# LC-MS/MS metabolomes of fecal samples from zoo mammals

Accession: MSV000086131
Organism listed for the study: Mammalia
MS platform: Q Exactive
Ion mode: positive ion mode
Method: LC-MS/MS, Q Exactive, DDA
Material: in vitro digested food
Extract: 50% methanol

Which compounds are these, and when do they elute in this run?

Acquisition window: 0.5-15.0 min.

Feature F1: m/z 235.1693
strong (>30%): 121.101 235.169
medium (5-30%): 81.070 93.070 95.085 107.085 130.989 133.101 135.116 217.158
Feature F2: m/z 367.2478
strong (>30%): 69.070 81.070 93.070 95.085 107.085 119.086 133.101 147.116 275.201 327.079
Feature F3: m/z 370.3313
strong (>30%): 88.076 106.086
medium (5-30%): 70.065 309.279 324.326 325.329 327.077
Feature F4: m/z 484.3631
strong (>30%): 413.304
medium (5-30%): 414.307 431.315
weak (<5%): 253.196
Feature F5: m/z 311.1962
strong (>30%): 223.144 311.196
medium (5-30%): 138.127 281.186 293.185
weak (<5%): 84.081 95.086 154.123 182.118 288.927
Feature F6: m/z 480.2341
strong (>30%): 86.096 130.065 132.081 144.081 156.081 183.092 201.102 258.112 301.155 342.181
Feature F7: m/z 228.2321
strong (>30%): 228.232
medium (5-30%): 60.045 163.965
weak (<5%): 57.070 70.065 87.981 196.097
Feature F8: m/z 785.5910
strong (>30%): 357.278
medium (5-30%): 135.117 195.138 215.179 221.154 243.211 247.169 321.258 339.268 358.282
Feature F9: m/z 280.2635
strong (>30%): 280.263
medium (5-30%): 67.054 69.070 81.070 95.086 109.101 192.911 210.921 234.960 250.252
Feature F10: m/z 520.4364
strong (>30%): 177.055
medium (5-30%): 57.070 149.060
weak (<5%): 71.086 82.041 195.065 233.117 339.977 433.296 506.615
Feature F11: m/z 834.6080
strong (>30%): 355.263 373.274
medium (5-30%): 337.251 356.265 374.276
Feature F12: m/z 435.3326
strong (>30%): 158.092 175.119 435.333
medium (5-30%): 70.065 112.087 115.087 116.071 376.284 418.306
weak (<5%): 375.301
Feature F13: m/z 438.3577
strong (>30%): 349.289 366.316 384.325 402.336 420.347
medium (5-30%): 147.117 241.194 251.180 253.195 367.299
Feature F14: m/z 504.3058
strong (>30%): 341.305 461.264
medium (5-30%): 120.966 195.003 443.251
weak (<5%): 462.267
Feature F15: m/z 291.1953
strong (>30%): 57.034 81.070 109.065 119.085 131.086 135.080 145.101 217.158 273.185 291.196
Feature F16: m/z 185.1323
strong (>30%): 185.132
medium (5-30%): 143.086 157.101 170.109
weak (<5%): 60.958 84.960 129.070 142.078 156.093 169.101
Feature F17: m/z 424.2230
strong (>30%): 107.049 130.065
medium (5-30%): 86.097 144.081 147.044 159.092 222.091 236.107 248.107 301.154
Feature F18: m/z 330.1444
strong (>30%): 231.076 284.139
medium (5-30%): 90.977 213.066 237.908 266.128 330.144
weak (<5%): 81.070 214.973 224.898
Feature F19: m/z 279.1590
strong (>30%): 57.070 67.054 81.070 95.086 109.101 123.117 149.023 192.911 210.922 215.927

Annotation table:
F1 (235.1693): C15H23O2+; most likely C15H22O2 as [M+H]+. No structure assigned. RT 305 s.
Peak formulas, by exact mass: 81.070 C6H9+ (C9H14O2 lost); 93.070 C7H9+ (C8H14O2 lost); 95.085 C7H11+ (C8H12O2 lost); 107.085 C8H11+ (C7H12O2 lost); 121.101 C9H13+ (C6H10O2 lost); 133.101 C10H13+ (C5H10O2 lost); 135.116 C10H15+ (C5H8O2 lost); 217.158 C15H21O+ (H2O lost); 235.169 C15H23O2+ precursor
F2 (367.2478): The ion is C21H35O5+. RT 268 s.
Peak formulas, by exact mass: 69.070 C5H9+; 81.070 C6H9+; 93.070 C7H9+; 95.085 C7H11+; 107.085 C8H11+; 119.086 C9H11+; 133.101 C10H13+; 147.116 C11H15+; 275.201 C18H27O2+ (C3H8O3 lost)
F3 (370.3313): [M+H]+ of C22H43NO3. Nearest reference: FA 18:1 amide of diethanolamine; the fit is partial. Class: N-acyl amide. RT 490 s.
Peak formulas, by exact mass: 70.065 C4H8N+; 88.076 C4H10NO+; 106.086 C4H12NO2+; 309.279 C20H37O2+ (C2H7NO lost)
F4 (484.3631): CC(CCCC(CO)C(=O)O)C1CCC2C3C(O)CC4CC(O)CCC4(C)C3CC(O)C12C or a close isomer (C27H46O6, [M+NH4]+). Class: Steroids and steroid derivatives. Confidence 0.92. RT 361 s.
Peak formulas, by exact mass: 413.304 C27H41O3+ (H9NO3 lost); 431.315 C27H43O4+ (2 H2O + NH3 lost)
Possible structures for C27H46O6 [M+NH4]+ (probability): CC(CCC(O)C(C)C(=O)O)C1CCC2C3C(O)CC4CC(O)CCC4(C)C3CC(O)C12C (24%); CC(CCCC(CO)C(=O)O)C1CCC2C3C(O)CC4CC(O)CCC4(C)C3CC(O)C12C (13%); CC(CC(O)CC(C)C1CCC2C3C(O)CC4CC(O)CCC4(C)C3CC(O)C12C)C(=O)O (4%); CC(CCCC(C)C1CCC2C3C(O)CC4CC(O)C(O)CC4(C)C3CC(O)C12C)C(=O)O (3%); none of these (56%)
F5 (311.1962): C16H27N2O4+; most likely C16H26N2O4 as [M+H]+. No structure assigned. Confidence 0.87. RT 280 s.
Peak formulas, by exact mass: 84.081 C5H10N+; 95.086 C7H11+; 138.127 C9H16N+ (C7H11NO4 lost); 154.123 C9H16NO+ (C7H11NO3 lost); 182.118 C10H16NO2+ (C6H11NO2 lost); 223.144 C12H19N2O2+ (C4H8O2 lost); 281.186 C15H25N2O3+ (CH2O lost); 293.185 C16H25N2O3+ (H2O lost); 311.196 C16H27N2O4+ precursor
F6 (480.2341): C23H34N3O8+; most likely C23H33N3O8 as [M+H]+. No structure assigned. Class: Carboxylic acids and derivatives. RT 232 s.
Peak formulas, by exact mass: 86.096 C5H12N+; 130.065 C9H8N+; 132.081 C9H10N+; 144.081 C10H10N+; 156.081 C11H10N+; 183.092 C12H11N2+; 201.102 C12H13N2O+; 258.112 C15H16NO3+; 301.155 C17H21N2O3+ (C6H13NO5 lost); 342.181 C19H24N3O3+ (C4H10O5 lost)
F7 (228.2321): The ion is C14H30NO+. Confidence 0.98. RT 483 s.
Peak formulas, by exact mass: 57.070 C4H9+ (C10H21NO lost); 60.045 C2H6NO+ (C12H24 lost); 70.065 C4H8N+ (C10H22O lost); 228.232 C14H30NO+ precursor
Possible structures for C14H29NO [M+H]+ (probability): N-dodecylacetamide, CCCCCCCCCCCCNC(C)=O (17%); none of these (83%)
F8 (785.5910): The ion is C48H81O8+. Class: Steroids and steroid derivatives. Confidence 1.00. RT 402 s.
Peak formulas, by exact mass: 135.117 C10H15+; 195.138 C12H19O2+; 215.179 C16H23+; 221.154 C14H21O2+; 243.211 C18H27+; 247.169 C16H23O2+; 321.258 C24H33+; 339.268 C24H35O+; 357.278 C24H37O2+
Possible structures for C24H40O4 [2M+H]+ (probability): Deoxycholic acid, CC(CCC(=O)O)C1CCC2C3CCC4CC(O)CCC4(C)C3CC(O)C12C (30%); ChenoDeoxyCholic acid, CC(CCC(=O)O)C1CCC2C3C(O)CC4CC(O)CCC4(C)C3CCC12C (13%); Hyodeoxycholic acid, CC(CCC(=O)O)C1CCC2C3CC(O)C4CC(O)CCC4(C)C3CCC12C (5%); CC(CCC(=O)O)C1CCC2C3CCC4CC(O)CCC4(C)C3C(O)CC12C (4%); 1beta,3alpha-Dihydroxy-5beta-cholan-24-oic Acid, CC(CCC(=O)O)C1CCC2C3CCC4CC(O)CC(O)C4(C)C3CCC12C (3%); none of these (45%)
F9 (280.2635): The ion is C18H34NO+. Confidence 0.98. RT 354 s.
Peak formulas, by exact mass: 67.054 C5H7+; 69.070 C5H9+; 81.070 C6H9+ (C12H25NO lost); 95.086 C7H11+ (C11H23NO lost); 109.101 C8H13+ (C10H21NO lost); 250.252 C17H32N+ (CH2O lost); 280.263 C18H34NO+ precursor
F10 (520.4364): C32H58NO4+; most likely C32H54O4 as [M+NH4]+. No structure assigned. Confidence 0.99. RT 590 s.
Peak formulas, by exact mass: 57.070 C4H9+; 71.086 C5H11+; 149.060 C9H9O2+; 177.055 C10H9O3+; 233.117 C14H17O3+
F11 (834.6080): The ion is C48H84NO10+. Confidence 0.95. RT 349 s.
Peak formulas, by exact mass: 355.263 C24H35O2+; 373.274 C24H37O3+
F12 (435.3326): C24H43N4O3+; most likely C24H42N4O3 as [M+H]+. No structure assigned. Class: Carboxylic acids and derivatives. Confidence 0.98. RT 348 s.
Peak formulas, by exact mass: 70.065 C4H8N+; 112.087 C5H10N3+; 115.087 C5H11N2O+; 116.071 C5H10NO2+; 158.092 C6H12N3O2+; 175.119 C6H15N4O2+; 375.301 C23H39N2O2+ (CH4N2O lost); 376.284 C23H38NO3+ (CH5N3 lost); 418.306 C24H40N3O3+ (NH3 lost); 435.333 C24H43N4O3+ precursor
F13 (438.3577): C26H48NO4+; most likely C26H47NO4 as [M+H]+. No structure assigned. Class: Steroids and steroid derivatives. Confidence 0.97. RT 265 s.
Peak formulas, by exact mass: 147.117 C11H15+; 349.289 C26H37+ (H11NO4 lost); 366.316 C26H40N+ (H8O4 lost); 367.299 C26H39O+ (H9NO3 lost); 384.325 C26H42NO+ (3 H2O lost); 402.336 C26H44NO2+ (2 H2O lost); 420.347 C26H46NO3+ (H2O lost)
Possible structures for C26H47NO4 [M+H]+ (probability): CC(CCC(O)CCN)C1CCC2C3C(O)CC4CC(O)CCC4(C)C3CC(O)C12C (in silico) (7%); CC(N)C(O)CCC(C)C1CCC2C3C(O)CC4CC(O)CCC4(C)C3CC(O)C12C (in silico) (5%); none of these (88%)
F14 (504.3058): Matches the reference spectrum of LPE 18:0: C23H48NO7P, ion [M+Na]+. RT 463 s.
Peak formulas, by exact mass: 195.003 C3H9NaO6P+; 341.305 C21H41O3+ (C2H7NNaO4P lost); 461.264 C21H43NaO7P+ (C2H5N lost)
F15 (291.1953): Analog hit: FA 18:3;O2 | [M+H-H2O]+ | delta -2.0157 | -H2. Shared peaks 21, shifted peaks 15. Ion formula C18H27O3+. The scaffold is a hypothesis. RT 325 s.
Peak formulas, by exact mass: 57.034 C3H5O+; 81.070 C6H9+; 109.065 C7H9O+ (C11H18O2 lost); 119.085 C9H11+ (C9H16O3 lost); 131.086 C10H11+ (C8H16O3 lost); 135.080 C9H11O+ (C9H16O2 lost); 145.101 C11H13+ (C7H14O3 lost); 273.185 C18H25O2+ (H2O lost); 291.196 C18H27O3+ precursor
F16 (185.1323): The ion is C14H17+. Confidence 1.00. RT 340 s.
Peak formulas, by exact mass: 129.070 C10H9+ (C4H8 lost); 143.086 C11H11+ (C3H6 lost); 156.093 C12H12+•; 157.101 C12H13+ (C2H4 lost); 169.101 C13H13+ (CH4 lost); 170.109 C13H14+•; 185.132 C14H17+ precursor
F17 (424.2230): C24H30N3O4+; most likely C24H29N3O4 as [M+H]+. No structure assigned. Confidence 0.98. RT 234 s.
Peak formulas, by exact mass: 86.097 C5H12N+; 107.049 C7H7O+; 130.065 C9H8N+; 144.081 C10H10N+; 147.044 C9H7O2+; 159.092 C10H11N2+; 222.091 C15H12NO+; 236.107 C16H14NO+ (C8H16N2O3 lost); 248.107 C17H14NO+ (C7H16N2O3 lost); 301.154 C17H21N2O3+ (C7H9NO lost)
F18 (330.1444): C17H20N3O4+; most likely C17H19N3O4 as [M+H]+. No structure assigned. Confidence 0.94. RT 291 s.
Peak formulas, by exact mass: 213.066 C12H9N2O2+ (C5H11NO2 lost); 231.076 C12H11N2O3+ (C5H9NO lost); 266.128 C16H16N3O+ (CH2O2 + H2O lost); 284.139 C16H18N3O2+ (CH2O2 lost); 330.144 C17H20N3O4+ precursor
Possible structures for C17H19N3O4 [M+H]+ (probability): Cc1cc(=O)c(C(=O)NC(C(=O)O)C(C)C)nn1-c1ccccc1 (in silico) (17%); none of these (83%)
F19 (279.1590): C16H23O4+; most likely C16H22O4 as [M+H]+. No structure assigned. Class: Benzene and substituted derivatives. Confidence 0.96. RT 451 s.
Peak formulas, by exact mass: 57.070 C4H9+; 67.054 C5H7+; 81.070 C6H9+ (C10H14O4 lost); 95.086 C7H11+ (C9H12O4 lost); 109.101 C8H13+ (C8H10O4 lost); 123.117 C9H15+ (C7H8O4 lost); 149.023 C8H5O3+ (C8H18O lost)
Possible structures for C16H22O4 [M+H]+ (probability): Dibutyl phthalate, CCCCOC(=O)c1ccccc1C(=O)OCCCC (30%); Diisobutyl phthalate, CC(C)COC(=O)c1ccccc1C(=O)OCC(C)C (11%); di-sec-butyl phthalate, CCC(C)OC(=O)c1ccccc1C(=O)OC(C)CC (3%); none of these (56%)
